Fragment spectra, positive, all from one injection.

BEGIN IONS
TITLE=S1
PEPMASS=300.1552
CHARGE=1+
70.0659 14 C4H8N+
72.0815 10 C4H10N+
76.0400 8 C2H6NO2+
81.0341 4 C5H5O+
84.0451 10 C4H6NO+
86.0971 53 C5H12N+
116.0711 35 C5H10NO2+
121.0287 4 C7H5O2+
129.0661 19 C5H9N2O2+
142.0866 6 C7H12NO2+
157.1334 12 C8H17N2O+
158.1177 7 C8H16NO2+
166.1060 7
171.0443 5 C11H7O2+
177.0788 10 C10H11NO2+•
187.1090 4 C8H15N2O3+
197.1288 100 C10H17N2O2+
198.1327 4
208.0972 13 C11H14NO3+ (C2H8N2O2 lost)
225.1243 9 C11H17N2O3+ (C2H5NO2 lost)
236.0920 17 C12H14NO4+ (CH8N2O lost)
254.1027 13 C12H16NO5+ (CH6N2 lost)
END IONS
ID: Ion formula probably C13H22N3O5+. It comes off at 418 s.

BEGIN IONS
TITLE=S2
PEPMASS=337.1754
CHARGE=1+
70.0658 7 C4H8N+
86.0971 4 C5H12N+
161.0603 5 C10H9O2+
178.0867 100 C10H12NO2+
187.1239 7 C12H15N2+
277.1196 3
319.1314 5
319.1703 4
337.1785 81 C17H25N2O5+ precursor
END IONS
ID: C17H25N2O5+; most likely C17H24N2O5 as [M+H]+. No structure assigned. Class: Carboxylic acids and derivatives. It comes off at 418 s.

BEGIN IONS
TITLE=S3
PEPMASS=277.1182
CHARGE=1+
70.0659 31 C4H8N+
84.0815 51 C5H10N+
86.0971 8 C5H12N+
136.0758 5 C8H10NO+
144.1023 9
146.0605 5 C9H8NO+
152.0709 25 C8H10NO2+
156.0772 10
164.1070 5 C10H14NO+
166.0870 11 C9H12NO2+
173.0715 13 C10H9N2O+
186.0917 34 C12H12NO+ (C2H5NO3 lost)
188.0711 16 C11H10NO2+ (C3H7NO2 lost)
217.0615 16 C11H9N2O3+ (C3H8O lost)
231.1134 6 C13H15N2O2+ (CH2O2 lost)
232.0997 5
241.0987 9 C14H13N2O2+ (2 H2O lost)
242.0811 10
249.1235 12
259.1090 12 C14H15N2O3+ (H2O lost)
260.1293 14
277.1197 100 C14H17N2O4+ precursor
END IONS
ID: The ion is C14H17N2O4+. It comes off at 418 s.

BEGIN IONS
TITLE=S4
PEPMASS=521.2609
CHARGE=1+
70.0659 100 C4H8N+
72.0814 6 C4H10N+
81.0341 4 C5H5O+
84.0450 5 C4H6NO+
86.0971 30 C5H12N+
102.0555 4
110.0717 9 C5H8N3+
116.0710 5 C5H10NO2+
120.0811 5 C8H10N+
136.0762 5 C8H10NO+
156.0772 7 C6H10N3O2+
182.0819 7 C9H12NO3+
209.0932 5 C10H13N2O3+
213.1226 6
215.1391 11 C10H19N2O3+
235.1444 7 C13H19N2O2+
245.1142 4 C10H17N2O5+
261.1238 11 C14H17N2O3+
263.1395 4
265.1542 8
279.1348 81 C14H19N2O4+
310.1783 4 C15H24N3O4+
END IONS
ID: C25H37N4O8+; most likely C25H36N4O8 as [M+H]+. No structure assigned. It comes off at 418 s.

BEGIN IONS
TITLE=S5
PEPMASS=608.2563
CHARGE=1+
70.0659 100 C4H8N+
72.0814 8 C4H10N+
84.0450 7 C4H6NO+
84.0815 6 C5H10N+
86.0972 13 C5H12N+
102.0556 8 C4H8NO2+
110.0720 8 C5H8N3+
116.0708 6 C5H10NO2+
120.0810 11 C8H10N+
148.0608 5 C5H10NO4+
156.0773 5 C6H10N3O2+
166.0864 12 C9H12NO2+
199.1081 31 C9H15N2O3+
217.0814 11 C6H11N5O4+•
217.1340 28 C13H17N2O+
227.1031 39 C10H15N2O4+
245.1334 8 C19H17+
253.1186 9 C12H17N2O4+
259.0933 10 C10H15N2O6+
346.1339 5
356.1462 13 C15H22N3O7+
608.2480 12
END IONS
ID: C27H38N5O11+; most likely C27H37N5O11 as [M+H]+. No structure assigned. Class: Polypeptides. It comes off at 418 s.

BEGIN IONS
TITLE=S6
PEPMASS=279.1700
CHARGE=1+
70.0659 100 C4H8N+
72.0816 8 C4H10N+
81.0344 4
84.0814 3
86.0971 14 C5H12N+
110.0715 4
136.0760 7 C8H10NO+
147.0444 24 C9H7O2+
147.0919 13 C9H11N2+
152.0709 10 C8H10NO2+
154.0865 10 C8H12NO2+
166.0865 4
177.0549 13 C10H9O3+
192.1021 5 C11H14NO2+ (C4H9NO lost)
219.1865 8
220.0974 4
233.1291 10 C13H17N2O2+ (C2H6O lost)
251.1395 5 C13H19N2O3+ (C2H4 lost)
261.1257 17
262.1071 12
262.1414 5
279.1712 88 C15H23N2O3+ precursor
END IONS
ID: Ion formula probably C15H23N2O3+. It comes off at 418 s.

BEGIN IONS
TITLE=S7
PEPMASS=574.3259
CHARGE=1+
70.0659 37 C4H8N+
72.0816 10 C4H10N+
86.0971 8 C5H12N+
110.0716 3
116.0711 13 C5H10NO2+
136.0761 5 C8H10NO+
169.1337 3
177.0553 3
197.1291 6 C10H17N2O2+
213.1240 100 C10H17N2O3+
235.1447 17 C13H19N2O2+
263.1396 17 C14H19N2O3+
490.2751 3
END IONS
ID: C29H44N5O7+; most likely C29H43N5O7 as [M+H]+. No structure assigned. It comes off at 418 s.

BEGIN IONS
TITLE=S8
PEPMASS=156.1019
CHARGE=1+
69.0342 2 C4H5O+ (C4H9NO lost)
84.0451 1
86.0607 16 C4H8NO+ (C4H6O lost)
86.0969 1 C5H12N+ (C3H2O2 lost)
110.0969 10 C7H12N+ (CH2O2 lost)
138.0916 27 C8H12NO+ (H2O lost)
156.1021 100 C8H14NO2+ precursor
END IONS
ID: C8H14NO2+; most likely C8H13NO2 as [M+H]+. No structure assigned. It comes off at 419 s.

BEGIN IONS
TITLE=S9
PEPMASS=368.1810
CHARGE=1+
70.0659 29 C4H8N+
72.0815 11 C4H10N+
81.0342 10 C5H5O+
84.0454 9 C4H6NO+
84.0813 8 C5H10N+
86.0971 21 C5H12N+
96.0450 40 C5H6NO+
97.0290 10 C5H5O2+
110.0715 11 C5H8N3+
116.0704 8 C5H10NO2+
156.1028 11 C8H14NO2+
175.1233 13 C11H15N2+
184.0972 11 C9H14NO3+
209.0925 12 C10H13N2O3+
216.1233 16 C10H18NO4+
251.1399 24 C13H19N2O3+
279.1334 8
297.1468 8 C14H21N2O5+ (C3H5NO lost)
323.1595 8
350.1719 81 C17H24N3O5+ (H2O lost)
351.1521 9
368.1821 100 C17H26N3O6+ precursor
END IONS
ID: The ion is C17H26N3O6+. It comes off at 419 s.

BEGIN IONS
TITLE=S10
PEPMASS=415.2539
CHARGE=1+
70.0659 37 C4H8N+
72.0816 100 C4H10N+
84.0451 4
84.0814 3
86.0972 25 C5H12N+
110.0717 7 C5H8N3+
116.0712 46 C5H10NO2+
128.0712 12 C6H10NO2+
134.0453 3
173.0932 5 C7H13N2O3+
173.1292 12 C8H17N2O2+
175.1202 5 C6H15N4O2+
183.1134 52 C9H15N2O2+
183.1495 21 C10H19N2O+
195.1127 5
201.1239 20 C9H17N2O3+
211.1451 12 C11H19N2O2+
215.1396 20 C10H19N2O3+
265.0981 3
282.1824 13 C14H24N3O3+
397.1375 5
397.1889 9
END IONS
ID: C19H35N4O6+; most likely C19H34N4O6 as [M+H]+. No structure assigned. Class: Polypeptides. It comes off at 419 s.
Chance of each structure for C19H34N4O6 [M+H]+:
- 16% CCC(C)C(N)C(=O)NC(CO)C(=O)NC(C(=O)N1CCCC1C(=O)O)C(C)C (in silico)
- 84% something else

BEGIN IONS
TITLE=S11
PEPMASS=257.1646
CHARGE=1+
98.0971 4
111.0446 9
121.0652 100 C8H9O+
137.1077 31 C8H13N2+
148.0759 4 C9H10NO+
257.1643 11 C16H21N2O+ precursor
END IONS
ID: The ion is C16H21N2O+. It comes off at 419 s.

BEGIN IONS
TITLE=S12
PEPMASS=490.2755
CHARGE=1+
70.0659 43 C4H8N+
72.0816 13 C4H10N+
86.0972 21 C5H12N+
110.0719 12 C5H8N3+
111.0447 19 C6H7O2+
116.0712 22 C5H10NO2+
179.0704 24 C10H11O3+
212.1281 13 C11H18NO3+
215.1400 19 C10H19N2O3+
216.1239 41 C10H18NO4+
229.1552 13 C11H21N2O3+
230.1395 58 C11H20NO4+
234.1343 23 C10H20NO5+
248.1501 36 C11H22NO5+
261.1598 16
263.1759 56 C15H23N2O2+
291.1714 47
309.1812 21 C16H25N2O4+
311.1976 37 C16H27N2O4+
406.2352 100 C21H32N3O5+ (CH8O4 lost)
436.2466 25 C22H34N3O6+ (3 H2O lost)
454.2564 42 C22H36N3O7+ (2 H2O lost)
END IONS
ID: C22H40N3O9+; most likely C22H39N3O9 as [M+H]+. No structure assigned. It comes off at 419 s.

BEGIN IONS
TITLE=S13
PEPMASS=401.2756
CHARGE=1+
70.0659 25 C4H8N+
72.0816 100 C4H10N+
81.0343 6 C5H5O+
84.0450 5 C4H6NO+
86.0971 72 C5H12N+
110.0719 18 C5H8N3+
116.0711 23 C5H10NO2+
144.1024 5 C7H14NO2+
147.1130 7 C6H15N2O2+
151.0391 7 C8H7O3+
152.0823 31 C7H10N3O+
180.0774 26 C8H10N3O2+
185.1653 75 C10H21N2O+
187.1086 6 C8H15N2O3+
189.1239 35 C8H17N2O3+
213.1603 46 C11H21N2O2+
221.1290 16
239.1406 8 C12H19N2O3+
269.1501 37 C13H21N2O4+
288.0701 7
383.2168 6
384.1683 7
END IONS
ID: C19H37N4O5+; most likely C19H36N4O5 as [M+H]+. No structure assigned. Class: Polypeptides. It comes off at 419 s.

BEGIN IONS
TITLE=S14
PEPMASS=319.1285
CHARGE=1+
70.0659 53 C4H8N+
86.0972 14 C5H12N+
107.0497 7 C7H7O+
114.0920 7 C6H12NO+
144.1023 3
147.0445 8 C9H7O2+
148.0759 15 C9H10NO+
160.0975 11 C7H14NO3+
176.0713 5 C10H10NO2+
194.0816 62 C10H12NO3+
202.1081 5
213.0858 4
245.1291 6 C14H17N2O2+ (C2H2O3 lost)
255.1351 9
273.1240 100 C15H17N2O3+ (CH2O2 lost)
273.1810 4
274.1301 6
275.1399 4
288.1240 11
301.1200 8 C16H17N2O4+ (H2O lost)
302.1396 10
319.1306 57 C16H19N2O5+ precursor
END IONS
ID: C16H19N2O5+; most likely C16H18N2O5 as [M+H]+. No structure assigned. It comes off at 419 s.

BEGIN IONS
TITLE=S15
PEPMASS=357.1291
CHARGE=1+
70.0659 22 C4H8N+
72.0816 3
84.0451 8 C4H6NO+
86.0972 33 C5H12N+
88.0400 7 C3H6NO2+
116.0347 4 C4H6NO3+
116.0712 14 C5H10NO2+
134.0453 21 C4H8NO4+
147.0919 15 C9H11N2+
165.1028 100 C9H13N2O+
177.1034 4
181.0496 8 C9H9O4+
183.1132 9 C9H15N2O2+
194.0817 6 C10H12NO3+
195.1132 7 C10H15N2O2+
197.1289 25 C10H17N2O2+
213.1226 4
225.1241 4
293.1494 4
295.0927 4
313.1016 4
339.1187 7
END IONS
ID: Ion formula probably C15H21N2O8+. It comes off at 420 s.

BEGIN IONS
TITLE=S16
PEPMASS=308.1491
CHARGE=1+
69.0342 4 C4H5O+
70.0659 7 C4H8N+
86.0972 8 C5H12N+
97.0290 5 C5H5O2+
115.0395 3
116.0711 5 C5H10NO2+
145.0288 8 C9H5O2+
156.0771 3
177.0551 100 C10H9O3+
196.1087 7
244.0969 4
254.1175 3
272.1282 12
290.1393 42 C16H20NO4+ (H2O lost)
END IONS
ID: C16H22NO5+; most likely C16H21NO5 as [M+H]+. No structure assigned. It comes off at 420 s.

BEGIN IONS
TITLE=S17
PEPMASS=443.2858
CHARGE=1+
70.0659 77 C4H8N+
72.0815 35 C4H10N+
84.0453 8 C4H6NO+
86.0971 74 C5H12N+
102.0556 11 C4H8NO2+
116.0711 21 C5H10NO2+
128.0710 27 C6H10NO2+
148.0608 49 C5H10NO4+
169.1340 18 C9H17N2O+
183.1496 75 C10H19N2O+
197.1287 31 C10H17N2O2+
201.0883 8 C8H13N2O4+
201.1232 14
211.1447 100 C11H19N2O2+
215.1392 14 C10H19N2O3+
217.1186 13 C9H17N2O4+
219.0978 23 C8H15N2O5+
227.1396 11 C11H19N2O3+
229.1188 38 C10H17N2O4+
312.1933 8 C15H26N3O4+
330.2030 38 C15H28N3O5+
425.1855 11
END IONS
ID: C21H39N4O6+; most likely C21H38N4O6 as [M+H]+. No structure assigned. Class: Polypeptides. It comes off at 421 s.

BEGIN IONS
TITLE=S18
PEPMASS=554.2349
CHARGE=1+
70.0659 100 C4H8N+
72.0816 18 C4H10N+
86.0971 30 C5H12N+
110.0720 24 C5H8N3+
116.0713 25 C5H10NO2+
156.0774 13 C6H10N3O2+
197.1293 33 C10H17N2O2+
198.0920 15 C13H12NO+
213.1241 23 C10H17N2O3+
228.1021 14 C14H14NO2+
230.1398 23 C11H20NO4+
244.1297 46 C10H18N3O4+
245.1112 52
246.1133 15
264.1236 54 C14H18NO4+
282.1362 15
295.1447 52 C18H19N2O2+
325.1557 17 C19H21N2O3+
343.1662 28 C19H23N2O4+
470.1899 90 C21H30N2O10+•
500.2011 20 C22H32N2O11+•
518.2122 27
END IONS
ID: C25H36N3O11+; most likely C25H35N3O11 as [M+H]+. No structure assigned. Class: Carboxylic acids and derivatives. It comes off at 421 s.

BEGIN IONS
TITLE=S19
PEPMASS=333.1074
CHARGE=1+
70.0659 31 C4H8N+
72.0816 11 C4H10N+
84.0451 12 C4H6NO+
86.0971 59
87.1002 9
102.0556 11 C4H8NO2+
110.0719 10
130.0500 18 C5H8NO3+
130.0865 11 C6H12NO2+
174.0766 10 C7H12NO4+
174.1131 27
192.0656 10 C10H10NO3+
220.0821 9
245.1285 12
255.0772 10 C14H11N2O3+ (C2H6O3 lost)
259.1080 10 C14H15N2O3+ (C2H2O3 lost)
269.0941 10 C15H13N2O3+ (CH2O2 + H2O lost)
287.1041 47 C15H15N2O4+ (CH2O2 lost)
297.0880 13 C16H13N2O4+ (2 H2O lost)
315.0984 72 C16H15N2O5+ (H2O lost)
315.1371 12
333.1086 100 C16H17N2O6+ precursor
END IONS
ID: Formula C16H16N2O6 ([M+H]+), rings plus double bonds: 10. No structure assigned. It comes off at 421 s.

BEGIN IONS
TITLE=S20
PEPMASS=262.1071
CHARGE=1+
70.0659 83 C4H8N+
71.0692 21
72.0816 59 C4H10N+
81.0342 14 C5H5O+
84.0817 9 C5H10N+
86.0973 12
107.0495 9 C7H7O+
116.0711 100 C5H10NO2+
118.0868 22
120.0812 81 C8H10N+
136.0761 37 C8H10NO+
137.0797 38
144.1023 25
155.0819 9
175.0876 12
198.1123 9
202.0863 11 C12H12NO2+ (C2H4O2 lost)
216.0669 9 C12H10NO3+ (C2H6O lost)
216.1025 9 C13H14NO2+ (CH2O2 lost)
216.1238 33
244.0971 58 C14H14NO3+ (H2O lost)
262.1075 63 C14H16NO4+ precursor
END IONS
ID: The ion is C14H16NO4+. It comes off at 421 s.

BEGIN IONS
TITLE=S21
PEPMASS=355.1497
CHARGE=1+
69.0707 13 C5H9+
70.0660 40 C4H8N+
72.0815 11 C4H10N+
81.0343 38 C5H5O+
84.0452 22 C4H6NO+
86.0972 28 C5H12N+
97.0655 12 C6H9O+
102.0556 24 C4H8NO2+
112.0399 88 C5H6NO2+
116.0710 18 C5H10NO2+
130.0502 18 C5H8NO3+
148.0611 25 C5H10NO4+
162.0766 56 C6H12NO4+
162.0920 37 C10H12NO+
180.1024 37 C10H14NO2+
196.0963 27
227.1398 10 C11H19N2O3+
279.1349 22 C14H19N2O4+ (C2H4O3 lost)
291.1347 15 C15H19N2O4+ (CH2O2 + H2O lost)
337.1796 22
338.1252 12 C16H20NO7+ (NH3 lost)
355.1497 100 C16H23N2O7+ precursor
END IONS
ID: C16H23N2O7+; most likely C16H22N2O7 as [M+H]+. No structure assigned. It comes off at 422 s.

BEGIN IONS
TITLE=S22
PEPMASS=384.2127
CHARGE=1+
70.0659 74 C4H8N+
72.0816 33 C4H10N+
81.0342 9 C5H5O+
84.0814 8 C5H10N+
86.0972 30 C5H12N+
98.0607 15 C5H8NO+
109.0289 9 C6H5O2+
110.0716 12 C5H8N3+
116.0712 38 C5H10NO2+
126.0556 16 C6H8NO2+
128.0711 73 C6H10NO2+
144.1023 71 C7H14NO2+
168.0659 21 C8H10NO3+
169.1342 8 C9H17N2O+
196.0603 12 C9H10NO4+
197.1287 9 C10H17N2O2+
204.0656 13 C11H10NO3+
213.1239 100 C10H17N2O3+
241.1556 22 C12H21N2O3+
267.1342 15 C13H19N2O4+
281.1502 19 C14H21N2O4+
366.1764 26
END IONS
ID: C18H30N3O6+; most likely C18H29N3O6 as [M+H]+. No structure assigned. It comes off at 422 s.
Chance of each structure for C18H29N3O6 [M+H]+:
- 10% CC(O)C(=O)NC(C(=O)N1CCCC1C(=O)N1CCCC1C(=O)O)C(C)C (in silico)
- 90% something else

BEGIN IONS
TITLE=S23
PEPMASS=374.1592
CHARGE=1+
70.0659 5 C4H8N+
72.0815 2 C4H10N+
86.0972 6 C5H12N+
116.0712 2 C5H10NO2+
128.0709 1 C6H10NO2+
144.1023 11 C7H14NO2+
158.1180 2 C8H16NO2+
197.1294 1
227.0951 3 C14H13NO2+•
231.1360 1
257.1862 1
276.1233 2 C15H18NO4+ (C5H6O2 lost)
280.1744 2
288.1237 4 C16H18NO4+ (C4H6O2 lost)
310.1450 3 C19H20NO3+ (CH2O2 + H2O lost)
313.1302 1
314.1396 1 C18H20NO4+ (C2H4O2 lost)
328.1564 2 C19H22NO4+ (CH2O2 lost)
338.1392 5 C20H20NO4+ (2 H2O lost)
356.1497 18 C20H22NO5+ (H2O lost)
356.1920 2
374.1606 100 C20H24NO6+ precursor
END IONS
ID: C20H24NO6+; most likely C20H23NO6 as [M+H]+. No structure assigned. It comes off at 423 s.
Chance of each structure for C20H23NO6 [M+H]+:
- 30% CCCCC1OC(CC(=O)O)Cc2cc3c(c(O)c21)C(=O)C=C(NC)C3=O
- 16% CC1(O)Cc2c(O)c3c(c(O)c2CC1(C)O)C(=O)C(N1CCCC1)=CC3=O
- 13% CC1(O)CC2=C(CC1O)C(=O)c1c(O)cc(N3CCCCC3)c(O)c1C2=O
- 41% something else

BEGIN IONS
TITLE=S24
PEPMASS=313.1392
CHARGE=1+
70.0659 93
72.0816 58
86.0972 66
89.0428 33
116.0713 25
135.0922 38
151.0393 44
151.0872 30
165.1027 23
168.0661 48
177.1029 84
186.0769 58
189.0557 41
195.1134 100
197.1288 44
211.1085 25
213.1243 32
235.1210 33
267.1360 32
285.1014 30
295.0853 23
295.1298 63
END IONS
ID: No annotation. It comes off at 423 s.

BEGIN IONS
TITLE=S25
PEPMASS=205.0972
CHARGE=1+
69.0343 3
72.0816 3
85.0292 5 C4H5O2+
91.0549 3
93.0705 3
97.0291 3
109.0290 4 C6H5O2+ (C5H8N2 lost)
114.0430 3
120.0812 85 C8H10N+ (C3H3NO2 lost)
121.0653 13 C8H9O+ (C3H4N2O lost)
127.0395 3
131.0496 7 C9H7O+ (C2H6N2O lost)
132.0812 14 C9H10N+ (C2H3NO2 lost)
148.0760 6 C9H10NO+ (C2H3NO lost)
160.0761 7 C10H10NO+ (CH3NO lost)
177.1028 29 C10H13N2O+ (CO lost)
187.0875 6 C11H11N2O+ (H2O lost)
205.0979 100 C11H13N2O2+ precursor
END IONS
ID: The ion is C11H13N2O2+. Class: Carboxylic acids and derivatives. It comes off at 423 s.

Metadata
Source given for the study: cereal vinegar sediment (food)
Instrument: Q Exactive HF-X
Extract: 80% methanol
Method: positive mode, HSS T3, Q Exactive HF-X
Material: cereal vinegar sediment
Project: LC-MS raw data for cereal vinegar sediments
